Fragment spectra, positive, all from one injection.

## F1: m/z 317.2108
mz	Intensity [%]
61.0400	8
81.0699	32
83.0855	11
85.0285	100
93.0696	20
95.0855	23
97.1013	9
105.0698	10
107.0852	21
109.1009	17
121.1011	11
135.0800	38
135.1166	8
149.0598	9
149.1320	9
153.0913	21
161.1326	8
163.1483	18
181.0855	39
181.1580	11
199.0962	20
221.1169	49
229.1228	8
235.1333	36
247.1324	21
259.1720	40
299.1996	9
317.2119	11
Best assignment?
Composition C20H29O3+; not identified further. RT 285 s.
Peak formulas, by exact mass: 317.2119 = C20H29O3+ (precursor); 299.1996 = C20H27O2+; 247.1324 = C15H19O3+; 235.1333 = C14H19O3+; 229.1228 = C15H17O2+; 221.1169 = C13H17O3+; 181.1580 = C12H21O+; 181.0855 = C10H13O3+; 163.1483 = C12H19+; 161.1326 = C12H17+; 153.0913 = C9H13O2+; 149.1320 = C11H17+; 149.0598 = C9H9O2+; 135.1166 = C10H15+; 135.0800 = C9H11O+; 121.1011 = C9H13+; 109.1009 = C8H13+; 107.0852 = C8H11+; 105.0698 = C8H9+; 97.1013 = C7H13+; 95.0855 = C7H11+; 93.0696 = C7H9+; 85.0285 = C4H5O2+; 83.0855 = C6H11+; 81.0699 = C6H9+

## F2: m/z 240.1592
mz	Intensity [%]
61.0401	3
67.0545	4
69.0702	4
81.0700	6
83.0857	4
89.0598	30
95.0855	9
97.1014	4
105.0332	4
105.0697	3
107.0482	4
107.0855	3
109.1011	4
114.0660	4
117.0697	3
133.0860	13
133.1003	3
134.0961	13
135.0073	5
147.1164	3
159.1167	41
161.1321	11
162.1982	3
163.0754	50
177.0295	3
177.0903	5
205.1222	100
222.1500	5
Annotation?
Composition C13H22NO3+; not identified further. Class: Phenylpropanoic acids. RT 285 s.
Peak formulas, by exact mass: 222.1500 = C13H20NO2+; 205.1222 = C13H17O2+; 177.0903 = C11H13O2+; 163.0754 = C10H11O2+; 161.1321 = C12H17+; 159.1167 = C12H15+; 105.0332 = C7H5O+; 95.0855 = C7H11+; 81.0700 = C6H9+; 69.0702 = C5H9+

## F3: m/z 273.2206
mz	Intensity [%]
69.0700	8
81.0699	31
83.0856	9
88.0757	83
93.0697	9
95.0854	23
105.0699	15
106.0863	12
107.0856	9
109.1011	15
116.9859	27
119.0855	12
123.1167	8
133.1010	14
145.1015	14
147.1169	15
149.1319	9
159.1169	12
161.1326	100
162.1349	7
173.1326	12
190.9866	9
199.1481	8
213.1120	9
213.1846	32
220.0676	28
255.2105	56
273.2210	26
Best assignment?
Composition C19H29O+; not identified further. RT 290 s.
Peak formulas, by exact mass: 273.2210 = C19H29O+ (precursor); 255.2105 = C19H27+; 199.1481 = C15H19+; 173.1326 = C13H17+; 161.1326 = C12H17+; 159.1169 = C12H15+; 149.1319 = C11H17+; 147.1169 = C11H15+; 145.1015 = C11H13+; 133.1010 = C10H13+; 123.1167 = C9H15+; 119.0855 = C9H11+; 109.1011 = C8H13+; 107.0856 = C8H11+; 105.0699 = C8H9+; 95.0854 = C7H11+; 93.0697 = C7H9+; 83.0856 = C6H11+; 81.0699 = C6H9+; 69.0700 = C5H9+

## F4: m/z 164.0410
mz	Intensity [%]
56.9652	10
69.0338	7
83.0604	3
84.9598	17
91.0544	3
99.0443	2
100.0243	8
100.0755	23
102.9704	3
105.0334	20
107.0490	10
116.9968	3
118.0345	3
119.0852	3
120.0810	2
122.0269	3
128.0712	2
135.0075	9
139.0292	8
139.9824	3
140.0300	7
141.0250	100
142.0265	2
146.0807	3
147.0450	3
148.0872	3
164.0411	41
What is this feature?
Not annotated. RT 323 s.

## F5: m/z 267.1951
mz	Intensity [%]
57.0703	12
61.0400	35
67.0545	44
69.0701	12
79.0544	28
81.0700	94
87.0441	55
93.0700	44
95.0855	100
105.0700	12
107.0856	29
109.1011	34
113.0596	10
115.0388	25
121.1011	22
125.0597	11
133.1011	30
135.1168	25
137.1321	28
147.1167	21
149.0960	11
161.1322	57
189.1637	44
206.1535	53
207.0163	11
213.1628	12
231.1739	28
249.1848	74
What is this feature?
Composition C16H27O3+; not identified further. RT 296 s.
Peak formulas, by exact mass: 249.1848 = C16H25O2+; 231.1739 = C16H23O+; 213.1628 = C16H21+; 189.1637 = C14H21+; 161.1322 = C12H17+; 149.0960 = C10H13O+; 147.1167 = C11H15+; 137.1321 = C10H17+; 135.1168 = C10H15+; 133.1011 = C10H13+; 125.0597 = C7H9O2+; 121.1011 = C9H13+; 115.0388 = C5H7O3+; 113.0596 = C6H9O2+; 109.1011 = C8H13+; 107.0856 = C8H11+; 105.0700 = C8H9+; 95.0855 = C7H11+; 93.0700 = C7H9+; 87.0441 = C4H7O2+; 81.0700 = C6H9+; 79.0544 = C6H7+; 69.0701 = C5H9+; 67.0545 = C5H7+; 57.0703 = C4H9+

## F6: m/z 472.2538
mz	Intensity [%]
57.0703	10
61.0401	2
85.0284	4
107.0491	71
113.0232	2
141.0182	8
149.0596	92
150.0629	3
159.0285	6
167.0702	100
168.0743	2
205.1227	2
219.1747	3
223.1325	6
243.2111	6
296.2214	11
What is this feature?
Likely formula C23H34O9 ([M+NH4]+, ion C23H38NO9+). RT 297 s.
Structure candidates for C23H34O9 [M+NH4]+, most likely first: CC(C)(C)c1cc(CCC(=O)OC2OC(C(=O)O)C(O)C(O)C2O)cc(C(C)(C)C)c1O (in silico) (19%); not listed (81%)
Peak formulas, by exact mass: 296.2214 = C17H30NO3+; 243.2111 = C18H27+; 223.1325 = C13H19O3+; 167.0702 = C9H11O3+; 159.0285 = C6H7O5+; 149.0596 = C9H9O2+; 141.0182 = C6H5O4+; 107.0491 = C7H7O+; 57.0703 = C4H9+

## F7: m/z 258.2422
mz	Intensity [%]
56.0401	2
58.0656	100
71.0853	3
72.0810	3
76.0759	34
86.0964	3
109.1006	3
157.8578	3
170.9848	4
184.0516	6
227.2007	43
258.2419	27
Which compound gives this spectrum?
Likely formula C15H31NO2 ([M+H]+, ion C15H32NO2+). Class: Fatty Acyls. RT 317 s.
Peak formulas, by exact mass: 258.2419 = C15H32NO2+ (precursor); 227.2007 = C14H27O2+; 76.0759 = C3H10NO+; 58.0656 = C3H8N+

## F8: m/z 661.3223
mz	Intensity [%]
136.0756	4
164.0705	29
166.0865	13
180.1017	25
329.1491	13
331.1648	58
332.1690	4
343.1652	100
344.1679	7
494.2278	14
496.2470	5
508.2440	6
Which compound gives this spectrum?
Composition C36H45N4O8+; not identified further. Class: Tetrapyrroles and derivatives. RT 285 s.
Peak formulas, by exact mass: 508.2440 = C28H34N3O6+; 496.2470 = C32H34NO4+; 494.2278 = C27H32N3O6+; 343.1652 = C19H23N2O4+; 331.1648 = C18H23N2O4+; 329.1491 = C18H21N2O4+; 180.1017 = C10H14NO2+; 166.0865 = C9H12NO2+; 164.0705 = C9H10NO2+

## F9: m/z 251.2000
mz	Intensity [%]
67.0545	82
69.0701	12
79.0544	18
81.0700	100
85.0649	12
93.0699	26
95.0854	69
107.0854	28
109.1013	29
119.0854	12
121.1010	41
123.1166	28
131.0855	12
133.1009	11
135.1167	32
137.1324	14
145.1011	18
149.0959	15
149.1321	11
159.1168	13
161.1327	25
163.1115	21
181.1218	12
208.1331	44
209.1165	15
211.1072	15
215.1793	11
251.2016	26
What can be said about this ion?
Composition C16H27O2+; not identified further. Class: Fatty Acyls. RT 285 s.
Peak formulas, by exact mass: 251.2016 = C16H27O2+ (precursor); 215.1793 = C16H23+; 181.1218 = C11H17O2+; 163.1115 = C11H15O+; 161.1327 = C12H17+; 149.1321 = C11H17+; 149.0959 = C10H13O+; 137.1324 = C10H17+; 135.1167 = C10H15+; 133.1009 = C10H13+; 131.0855 = C10H11+; 123.1166 = C9H15+; 121.1010 = C9H13+; 119.0854 = C9H11+; 109.1013 = C8H13+; 107.0854 = C8H11+; 95.0854 = C7H11+; 93.0699 = C7H9+; 85.0649 = C5H9O+; 81.0700 = C6H9+; 79.0544 = C6H7+; 69.0701 = C5H9+; 67.0545 = C5H7+

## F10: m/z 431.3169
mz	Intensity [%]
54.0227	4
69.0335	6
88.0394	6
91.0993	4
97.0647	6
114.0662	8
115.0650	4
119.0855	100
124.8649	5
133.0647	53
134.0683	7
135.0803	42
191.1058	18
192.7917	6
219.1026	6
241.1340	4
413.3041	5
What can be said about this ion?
Composition C27H43O4+; not identified further. RT 316 s.
Peak formulas, by exact mass: 413.3041 = C27H41O3+; 219.1026 = C13H15O3+; 191.1058 = C12H15O2+; 135.0803 = C9H11O+; 133.0647 = C9H9O+; 119.0855 = C9H11+; 97.0647 = C6H9O+; 69.0335 = C4H5O+

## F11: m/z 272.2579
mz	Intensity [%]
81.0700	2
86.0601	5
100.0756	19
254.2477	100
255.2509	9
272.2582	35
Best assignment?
Likely formula C16H33NO2 ([M+H]+, ion C16H34NO2+). RT 305 s.
Structure candidates for C16H33NO2 [M+H]+, most likely first: CCCCCCCCCCCCN1CCOC(O)C1 (in silico) (11%); not listed (89%)
Peak formulas, by exact mass: 272.2582 = C16H34NO2+ (precursor); 254.2477 = C16H32NO+; 100.0756 = C5H10NO+; 86.0601 = C4H8NO+

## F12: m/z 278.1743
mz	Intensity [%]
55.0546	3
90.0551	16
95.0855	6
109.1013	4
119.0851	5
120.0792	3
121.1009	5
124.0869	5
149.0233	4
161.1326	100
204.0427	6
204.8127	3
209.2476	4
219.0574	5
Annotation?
Composition C16H24NO3+; not identified further. May be an in-source fragment. RT 306 s.
Peak formulas, by exact mass: 161.1326 = C12H17+; 121.1009 = C9H13+; 119.0851 = C9H11+; 95.0855 = C7H11+; 90.0551 = C3H8NO2+

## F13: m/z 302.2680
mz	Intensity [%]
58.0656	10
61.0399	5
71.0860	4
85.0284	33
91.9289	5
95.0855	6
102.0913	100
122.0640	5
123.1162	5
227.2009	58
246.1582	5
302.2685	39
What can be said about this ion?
Composition C17H36NO3+; not identified further. Class: Fatty Acyls. RT 316 s.
Structure candidates for C17H35NO3 [M+H]+, most likely first: 2-[2-hydroxyethyl(methyl)amino]ethyl dodecanoate, CCCCCCCCCCCC(=O)OCCN(C)CCO (8%); N-(2-hydroxyethyl)-N-(2-hydroxypropyl)dodecanamide, CCCCCCCCCCCC(=O)N(CCO)CC(C)O (3%); not listed (89%)
Peak formulas, by exact mass: 302.2685 = C17H36NO3+ (precursor); 227.2009 = C14H27O2+; 123.1162 = C9H15+; 102.0913 = C5H12NO+; 95.0855 = C7H11+; 85.0284 = C4H5O2+; 71.0860 = C5H11+; 58.0656 = C3H8N+

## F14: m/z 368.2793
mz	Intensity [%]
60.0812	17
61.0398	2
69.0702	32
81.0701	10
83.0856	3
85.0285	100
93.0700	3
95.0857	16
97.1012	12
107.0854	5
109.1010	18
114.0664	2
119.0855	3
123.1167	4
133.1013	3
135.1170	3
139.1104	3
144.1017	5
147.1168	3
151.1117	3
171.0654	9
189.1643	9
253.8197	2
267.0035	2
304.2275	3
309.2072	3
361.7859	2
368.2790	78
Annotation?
Level 3: CAR 14:2 | C21H37NO4 | [M+H]+. RT 303 s.
Peak formulas, by exact mass: 368.2790 = C21H38NO4+ (precursor); 189.1643 = C14H21+; 171.0654 = C8H11O4+; 144.1017 = C7H14NO2+; 123.1167 = C9H15+; 109.1010 = C8H13+; 107.0854 = C8H11+; 97.1012 = C7H13+; 95.0857 = C7H11+; 85.0285 = C4H5O2+; 81.0701 = C6H9+; 69.0702 = C5H9+; 60.0812 = C3H10N+

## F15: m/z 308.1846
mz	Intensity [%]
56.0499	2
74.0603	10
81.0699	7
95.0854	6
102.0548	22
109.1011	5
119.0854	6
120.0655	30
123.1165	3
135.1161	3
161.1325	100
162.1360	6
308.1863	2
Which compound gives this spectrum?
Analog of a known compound (CC(O)C(NC(=O)CCc1ccccc1)C(=O)O); mass difference +56.0626, +C4H8. So [M+H]+ of C17H25NO4. The link is tentative. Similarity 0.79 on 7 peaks. RT 288 s.
Peak formulas, by exact mass: 308.1863 = C17H26NO4+ (precursor); 161.1325 = C12H17+; 135.1161 = C10H15+; 120.0655 = C4H10NO3+; 102.0548 = C4H8NO2+; 74.0603 = C3H8NO+; 56.0499 = C3H6N+

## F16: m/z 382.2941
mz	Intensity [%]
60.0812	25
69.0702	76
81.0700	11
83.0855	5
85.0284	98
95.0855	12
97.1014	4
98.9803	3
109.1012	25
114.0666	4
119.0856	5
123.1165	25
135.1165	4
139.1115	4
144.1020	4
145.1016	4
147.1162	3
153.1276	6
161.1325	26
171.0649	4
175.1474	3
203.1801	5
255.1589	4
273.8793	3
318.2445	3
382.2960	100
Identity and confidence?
Composition C22H40NO4+; not identified further. RT 318 s.
Peak formulas, by exact mass: 382.2960 = C22H40NO4+ (precursor); 255.1589 = C14H23O4+; 203.1801 = C15H23+; 171.0649 = C8H11O4+; 161.1325 = C12H17+; 153.1276 = C10H17O+; 144.1020 = C7H14NO2+; 123.1165 = C9H15+; 119.0856 = C9H11+; 109.1012 = C8H13+; 97.1014 = C7H13+; 95.0855 = C7H11+; 85.0284 = C4H5O2+; 83.0855 = C6H11+; 81.0700 = C6H9+; 69.0702 = C5H9+; 60.0812 = C3H10N+

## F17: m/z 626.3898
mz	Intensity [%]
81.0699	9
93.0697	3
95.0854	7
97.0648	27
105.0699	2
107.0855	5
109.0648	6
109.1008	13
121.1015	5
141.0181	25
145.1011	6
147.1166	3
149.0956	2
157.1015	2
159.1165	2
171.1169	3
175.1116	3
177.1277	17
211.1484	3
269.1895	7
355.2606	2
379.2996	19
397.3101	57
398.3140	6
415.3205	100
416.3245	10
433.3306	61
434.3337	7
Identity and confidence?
Likely formula C33H52O10 ([M+NH4]+, ion C33H56NO10+). Class: Steroids and steroid derivatives. RT 287 s.
Peak formulas, by exact mass: 433.3306 = C27H45O4+; 415.3205 = C27H43O3+; 397.3101 = C27H41O2+; 269.1895 = C19H25O+; 177.1277 = C12H17O+; 145.1011 = C11H13+; 141.0181 = C6H5O4+; 121.1015 = C9H13+; 109.1008 = C8H13+; 109.0648 = C7H9O+; 107.0855 = C8H11+; 97.0648 = C6H9O+; 95.0854 = C7H11+; 81.0699 = C6H9+

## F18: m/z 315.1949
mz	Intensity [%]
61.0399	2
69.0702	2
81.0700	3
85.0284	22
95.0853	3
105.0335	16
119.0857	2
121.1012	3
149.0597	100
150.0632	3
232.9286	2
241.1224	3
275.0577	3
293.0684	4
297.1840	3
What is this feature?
Composition C20H27O3+; not identified further. RT 293 s.
Peak formulas, by exact mass: 149.0597 = C9H9O2+; 105.0335 = C7H5O+; 85.0284 = C4H5O2+

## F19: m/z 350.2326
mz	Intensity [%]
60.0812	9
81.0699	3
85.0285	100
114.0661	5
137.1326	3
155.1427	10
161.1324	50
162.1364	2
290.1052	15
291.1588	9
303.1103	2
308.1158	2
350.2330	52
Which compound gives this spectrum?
Composition C20H32NO4+; not identified further. Class: Fatty Acyls. RT 295 s.
Peak formulas, by exact mass: 350.2330 = C20H32NO4+ (precursor); 291.1588 = C17H23O4+; 161.1324 = C12H17+; 155.1427 = C10H19O+; 85.0285 = C4H5O2+; 60.0812 = C3H10N+

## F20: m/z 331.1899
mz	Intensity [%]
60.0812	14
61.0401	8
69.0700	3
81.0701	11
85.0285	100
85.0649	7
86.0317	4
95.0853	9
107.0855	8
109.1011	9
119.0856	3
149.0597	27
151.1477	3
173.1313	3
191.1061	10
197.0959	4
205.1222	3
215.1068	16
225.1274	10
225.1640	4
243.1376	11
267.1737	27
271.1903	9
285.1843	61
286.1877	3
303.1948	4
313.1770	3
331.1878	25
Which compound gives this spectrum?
Composition C20H27O4+; not identified further. RT 292 s.
Peak formulas, by exact mass: 331.1878 = C20H27O4+ (precursor); 285.1843 = C19H25O2+; 267.1737 = C19H23O+; 243.1376 = C16H19O2+; 225.1274 = C16H17O+; 215.1068 = C14H15O2+; 191.1061 = C12H15O2+; 149.0597 = C9H9O2+; 109.1011 = C8H13+; 107.0855 = C8H11+; 95.0853 = C7H11+; 85.0649 = C5H9O+; 85.0285 = C4H5O2+; 81.0701 = C6H9+

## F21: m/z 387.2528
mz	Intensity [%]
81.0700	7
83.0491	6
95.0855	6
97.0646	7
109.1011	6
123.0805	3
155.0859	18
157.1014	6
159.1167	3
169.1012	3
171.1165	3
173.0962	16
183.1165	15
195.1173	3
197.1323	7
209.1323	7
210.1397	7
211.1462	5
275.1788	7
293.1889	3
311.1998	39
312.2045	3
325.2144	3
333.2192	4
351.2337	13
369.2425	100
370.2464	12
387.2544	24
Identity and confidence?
Composition C24H35O4+; not identified further. Class: Steroids and steroid derivatives. RT 307 s.
Peak formulas, by exact mass: 387.2544 = C24H35O4+ (precursor); 369.2425 = C24H33O3+; 311.1998 = C21H27O2+; 275.1788 = C21H23+; 209.1323 = C16H17+; 197.1323 = C15H17+; 183.1165 = C14H15+; 173.0962 = C12H13O+; 157.1014 = C12H13+; 155.0859 = C12H11+; 109.1011 = C8H13+; 97.0646 = C6H9O+; 95.0855 = C7H11+; 83.0491 = C5H7O+; 81.0700 = C6H9+

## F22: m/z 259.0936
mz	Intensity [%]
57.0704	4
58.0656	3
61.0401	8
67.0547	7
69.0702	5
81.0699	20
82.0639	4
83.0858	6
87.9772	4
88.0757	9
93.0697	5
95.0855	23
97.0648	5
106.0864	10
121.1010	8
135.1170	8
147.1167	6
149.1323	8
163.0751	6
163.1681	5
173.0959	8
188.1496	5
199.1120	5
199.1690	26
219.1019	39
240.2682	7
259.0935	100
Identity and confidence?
Composition C13H16NaO4+; not identified further. Another ion of the same compound would help confirm this. RT 284 s.
Peak formulas, by exact mass: 259.0935 = C13H16NaO4+ (precursor); 219.1019 = C13H15O3+; 173.0959 = C12H13O+; 163.0751 = C10H11O2+; 147.1167 = C11H15+; 135.1170 = C10H15+; 121.1010 = C9H13+; 97.0648 = C6H9O+; 95.0855 = C7H11+; 93.0697 = C7H9+; 83.0858 = C6H11+; 81.0699 = C6H9+; 69.0702 = C5H9+; 67.0547 = C5H7+; 57.0704 = C4H9+

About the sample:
Organism or sample type: Homo sapiens
Instrument: Q Exactive
Preparation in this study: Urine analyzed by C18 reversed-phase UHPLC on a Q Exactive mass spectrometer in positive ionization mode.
Clinical group: healthy
Method: C18 RP-UHPLC positive mode, Q Exactive
Material: urine
Data set: SEED Grants - - Urine
Tags: GNPS, Urine, SEED Grants, Metabolomics
Accession: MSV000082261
